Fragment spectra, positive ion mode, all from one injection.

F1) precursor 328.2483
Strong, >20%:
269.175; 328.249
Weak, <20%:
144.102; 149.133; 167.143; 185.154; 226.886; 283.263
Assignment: The ion is C18H34NO4+. Observed at 3.4 min.
Peaks:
- 144.102 C7H14NO2+
- 149.133 C11H17+
- 167.143 C11H19O+
- 269.175 C15H25O4+ (C3H9N lost)
- 328.249 C18H34NO4+ precursor

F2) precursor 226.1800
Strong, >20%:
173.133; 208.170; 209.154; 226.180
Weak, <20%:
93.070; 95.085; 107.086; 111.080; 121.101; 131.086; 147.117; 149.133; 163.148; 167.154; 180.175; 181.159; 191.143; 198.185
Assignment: The ion is C13H24NO2+. Observed at 9.8 min.
Peaks:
- 93.070 C7H9+
- 95.085 C7H11+
- 107.086 C8H11+
- 111.080 C7H11O+
- 121.101 C9H13+
- 131.086 C10H11+ (C3H13NO2 lost)
- 147.117 C11H15+ (C2H9NO2 lost)
- 149.133 C11H17+ (C2H7NO2 lost)
- 163.148 C12H19+ (CH5NO2 lost)
- 173.133 C13H17+ (2 H2O + NH3 lost)
- 180.175 C12H22N+ (CH2O2 lost)
- 181.159 C12H21O+ (CH3NO lost)
- 191.143 C13H19O+ (H2O + NH3 lost)
- 198.185 C12H24NO+ (CO lost)
- 208.170 C13H22NO+ (H2O lost)
- 209.154 C13H21O2+ (NH3 lost)
- 226.180 C13H24NO2+ precursor

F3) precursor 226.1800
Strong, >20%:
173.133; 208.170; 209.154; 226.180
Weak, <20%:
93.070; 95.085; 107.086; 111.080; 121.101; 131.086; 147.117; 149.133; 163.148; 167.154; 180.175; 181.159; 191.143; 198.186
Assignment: The ion is C13H24NO2+. Observed at 10.4 min.
Peaks:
- 93.070 C7H9+
- 95.085 C7H11+
- 107.086 C8H11+
- 111.080 C7H11O+
- 121.101 C9H13+
- 131.086 C10H11+ (C3H13NO2 lost)
- 147.117 C11H15+ (C2H9NO2 lost)
- 149.133 C11H17+ (C2H7NO2 lost)
- 163.148 C12H19+ (CH5NO2 lost)
- 173.133 C13H17+ (2 H2O + NH3 lost)
- 180.175 C12H22N+ (CH2O2 lost)
- 181.159 C12H21O+ (CH3NO lost)
- 191.143 C13H19O+ (H2O + NH3 lost)
- 198.186 C12H24NO+ (CO lost)
- 208.170 C13H22NO+ (H2O lost)
- 209.154 C13H21O2+ (NH3 lost)
- 226.180 C13H24NO2+ precursor

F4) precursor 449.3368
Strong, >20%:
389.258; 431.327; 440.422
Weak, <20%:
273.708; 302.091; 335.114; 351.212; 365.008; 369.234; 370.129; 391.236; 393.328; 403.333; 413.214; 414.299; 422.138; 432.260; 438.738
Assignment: The ion is C26H45N2O4+. Observed at 15.0 min.
Peaks:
- 403.333 C25H43N2O2+ (CH2O2 lost)
- 414.299 C26H40NO3+ (H2O + NH3 lost)
- 431.327 C26H43N2O3+ (H2O lost)

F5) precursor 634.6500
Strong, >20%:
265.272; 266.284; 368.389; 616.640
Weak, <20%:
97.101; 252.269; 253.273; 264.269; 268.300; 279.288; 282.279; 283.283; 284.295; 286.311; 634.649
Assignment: The ion is C42H84NO2+. Observed at 25.2 min.
Peaks:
- 264.269 C18H34N+
- 266.284 C18H36N+
- 268.300 C18H38N+
- 284.295 C18H38NO+
- 368.389 C24H50NO+
- 616.640 C42H82NO+ (H2O lost)
- 634.649 C42H84NO2+ precursor

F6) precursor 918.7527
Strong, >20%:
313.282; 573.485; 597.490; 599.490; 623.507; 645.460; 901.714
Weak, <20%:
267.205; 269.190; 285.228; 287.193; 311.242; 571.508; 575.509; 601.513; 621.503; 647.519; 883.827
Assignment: The ion is C59H100NO6+. Class: Glycerolipids. Observed at 26.6 min.
Peaks:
- 269.190 C19H25O+
- 571.508 C38H67O3+
- 573.485 C37H65O4+
- 599.490 C38H65NO4+•

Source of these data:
Species: Homo sapiens
Acquired on: LTQ Velos ETD
Method: LC-MS/MS lipidomics, positive mode
Material: blood plasma
Clinical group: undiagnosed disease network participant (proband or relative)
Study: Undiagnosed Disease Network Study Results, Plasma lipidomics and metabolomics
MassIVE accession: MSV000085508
